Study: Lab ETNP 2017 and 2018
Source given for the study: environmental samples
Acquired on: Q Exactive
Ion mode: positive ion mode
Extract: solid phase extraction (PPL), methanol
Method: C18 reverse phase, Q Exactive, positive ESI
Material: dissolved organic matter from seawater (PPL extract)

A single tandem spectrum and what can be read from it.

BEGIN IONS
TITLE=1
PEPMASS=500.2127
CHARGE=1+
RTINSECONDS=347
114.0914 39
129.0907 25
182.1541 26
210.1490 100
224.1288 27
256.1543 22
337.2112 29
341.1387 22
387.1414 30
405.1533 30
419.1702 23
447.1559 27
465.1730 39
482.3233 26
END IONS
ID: Composition C23H34NO11+; not identified further. Confidence 0.96.
Peaks: m/z 419.1702 C22H27O8+ loss of CH7NO3; m/z 405.1533 C21H25O8+ loss of C2H9NO3; m/z 341.1387 C20H21O5+ loss of C3H13NO6; m/z 256.1543 C13H22NO4+; m/z 224.1288 C12H18NO3+; m/z 210.1490 C12H20NO2+; m/z 182.1541 C11H20NO+; m/z 129.0907 C7H13O2+
